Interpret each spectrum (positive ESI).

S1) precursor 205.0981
> (55.935, 0.04)
> (67.055, 0.04) <C5H7+>
> (72.082, 0.02)
> (118.066, 0.02)
> (145.076, 0.15) <C9H9N2+>
> (146.061, 0.02)
> (160.043, 0.02)
> (173.072, 0.75) <C10H9N2O+>
> (188.071, 0.03) <C11H10NO2+>
> (205.098, 1.00) <C11H13N2O2+ precursor>
Interpretation: Best ion formula, uncertain: C11H13N2O2+. Retention 4.6 min.

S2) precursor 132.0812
> (60.959, 0.02)
> (68.986, 0.02)
> (86.097, 0.10)
> (105.071, 0.04) <C8H9+>
> (115.055, 0.07) <C9H7+>
> (117.058, 0.12) <C8H7N+•>
> (132.081, 1.00) <C9H10N+ precursor>
Interpretation: Ion formula C9H10N+; adduct and structure open. Retention 4.6 min.

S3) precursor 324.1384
> (69.046, 0.12) <C3H5N2+>
> (91.055, 0.14) <C7H7+>
> (106.066, 0.63) <C7H8N+>
> (128.053, 0.19) <C6H10NS+>
> (147.092, 0.14) <C9H11N2+>
> (160.043, 0.24) <C6H10NO2S+>
> (174.059, 0.20) <C7H12NO2S+>
> (189.070, 0.12) <C7H13N2O2S+>
> (307.112, 0.19) <C15H19N2O3S+>
> (324.138, 1.00) <C15H22N3O3S+ precursor>
Interpretation: Ion formula C15H22N3O3S+; adduct and structure open. Retention 4.6 min.

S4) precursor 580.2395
> (70.067, 0.06)
> (151.048, 0.12) <C5H8N2NaO2+>
> (169.059, 0.18) <C5H10N2NaO3+>
> (196.831, 0.06)
> (289.116, 0.09) <C10H17N4O6+>
> (292.180, 0.07)
> (417.174, 0.40)
> (580.241, 1.00) <C27H35N5NaO8+ precursor>
Interpretation: Likely formula C27H35N5O8 ([M+Na]+, ion C27H35N5NaO8+). Another ion of the same compound would help confirm this. Retention 4.7 min.

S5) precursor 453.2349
> (60.045, 0.39) <C2H6NO+>
> (84.082, 0.07) <C5H10N+>
> (86.097, 0.32) <C5H12N+>
> (103.055, 0.08) <C8H7+>
> (120.081, 1.00) <C8H10N+>
> (132.102, 0.17) <C6H14NO2+>
> (173.129, 0.07) <C8H17N2O2+>
> (201.124, 0.09) <C9H17N2O3+>
> (219.134, 0.17)
> (453.236, 0.50) <C21H33N4O7+ precursor>
Interpretation: Likely formula C21H32N4O7 ([M+H]+, ion C21H33N4O7+). Class: Polypeptides. Retention 4.9 min.
Chance of each structure for C21H32N4O7 [M+H]+: CC(C)CC(NC(=O)C(CO)NC(=O)C(CO)NC(=O)C(N)Cc1ccccc1)C(=O)O (in silico): 0.17 | CCC(C)C(NC(=O)C(CO)NC(=O)C(CO)NC(=O)C(N)Cc1ccccc1)C(=O)O (in silico): 0.06 | something else: 0.77

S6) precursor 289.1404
> (70.030, 0.25) <C3H4NO+>
> (74.025, 0.04) <C2H4NO2+>
> (86.097, 1.00) <C5H12N+>
> (88.040, 0.21) <C3H6NO2+>
> (130.051, 0.06) <C5H8NO3+>
> (132.102, 0.26) <C6H14NO2+>
> (158.045, 0.10) <C6H8NO4+>
> (201.124, 0.09) <C9H17N2O3+>
> (243.134, 0.06) <C11H19N2O4+>
> (289.140, 0.06) <C12H21N2O6+ precursor>
Interpretation: Likely formula C12H20N2O6 ([M+H]+, ion C12H21N2O6+). Retention 5.0 min.

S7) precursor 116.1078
> (57.071, 0.15) <C4H9+>
> (60.045, 1.00) <C2H6NO+>
> (70.066, 0.77) <C4H8N+>
> (72.045, 0.04)
> (74.938, 0.03)
> (88.077, 0.13) <C4H10NO+>
> (92.899, 0.03)
> (93.037, 0.06)
> (103.972, 0.03)
> (116.108, 0.07) <C6H14NO+ precursor>
Interpretation: Ion formula C6H14NO+; adduct and structure open. Retention 5.1 min.

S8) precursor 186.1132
> (55.935, 0.17)
> (69.071, 0.23) <C5H9+>
> (70.030, 0.18) <C3H4NO+>
> (72.045, 0.38) <C3H6NO+>
> (73.066, 0.14) <C4H9O+>
> (84.082, 0.24) <C5H10N+>
> (86.097, 0.11) <C5H12N+>
> (122.097, 0.09) <C8H12N+>
> (140.107, 1.00) <C8H14NO+>
> (186.113, 0.72) <C9H16NO3+ precursor>
Interpretation: Likely formula C9H15NO3 ([M+H]+, ion C9H16NO3+). Retention 5.2 min.

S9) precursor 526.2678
> (55.055, 0.17) <C4H7+>
> (72.082, 1.00) <C4H10N+>
> (87.056, 0.05) <C3H7N2O+>
> (120.081, 0.83) <C8H10N+>
> (130.066, 0.05) <C9H8N+>
> (169.098, 0.07) <C8H13N2O2+>
> (214.119, 0.11) <C9H16N3O3+>
> (313.155, 0.10)
> (361.187, 0.10)
> (526.268, 0.45) <C27H36N5O6+ precursor>
Interpretation: Likely formula C27H35N5O6 ([M+H]+, ion C27H36N5O6+). Retention 5.3 min.
Chance of each structure for C27H35N5O6 [M+H]+: CC(C)C(N)C(=O)NC(CC(N)=O)C(=O)NC(Cc1ccccc1)C(=O)NC(Cc1ccccc1)C(=O)O (in silico): 0.22 | something else: 0.78

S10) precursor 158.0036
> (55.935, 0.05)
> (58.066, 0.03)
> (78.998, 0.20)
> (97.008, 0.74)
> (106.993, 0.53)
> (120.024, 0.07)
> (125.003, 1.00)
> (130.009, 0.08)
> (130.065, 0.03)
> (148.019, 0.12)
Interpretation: No annotation. Retention 5.4 min.

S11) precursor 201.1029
> (55.935, 0.10)
> (67.055, 0.04) <C5H7+>
> (81.071, 0.05) <C6H9+>
> (98.927, 0.05)
> (130.065, 0.05) <C9H8N+>
> (132.081, 0.31) <C9H10N+>
> (159.092, 1.00) <C10H11N2+>
> (160.009, 0.04)
> (160.075, 0.04)
> (201.103, 0.22) <C12H13N2O+ precursor>
Interpretation: Ion formula C12H13N2O+; adduct and structure open. Retention 5.4 min.

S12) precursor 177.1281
> (53.040, 0.12) <C4H5+>
> (56.051, 0.13)
> (67.055, 0.06) <C5H7+>
> (79.055, 0.58) <C6H7+>
> (81.035, 0.27) <C5H5O+>
> (88.023, 0.06)
> (95.050, 0.06) <C6H7O+>
> (102.056, 0.11)
> (107.050, 1.00) <C7H7O+>
> (177.128, 0.06) <C12H17O+ precursor>
Interpretation: Ion formula C12H17O+; adduct and structure open. Retention 5.8 min.
Chance of each structure for C12H16O [M+H]+: 2-octa-1,2-dienylfuran, CCCCCC=C=Cc1ccco1: 0.39 | C#CC(=O)C=CC=CCCCCC (in silico): 0.06 | something else: 0.55

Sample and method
Source: Mus musculus
Acquired on: Q Exactive
Preparation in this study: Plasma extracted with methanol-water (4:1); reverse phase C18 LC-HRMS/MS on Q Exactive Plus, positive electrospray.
Extract: methanol-water (4:1)
Strain: C57Bl/6j
Treatment: antibiotics
Material: blood plasma
Health: healthy
Method: C18 positive, Q Exactive Plus
Data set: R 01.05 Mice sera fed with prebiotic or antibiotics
Keywords: C57Bl/6, Mice, plasma
Accession: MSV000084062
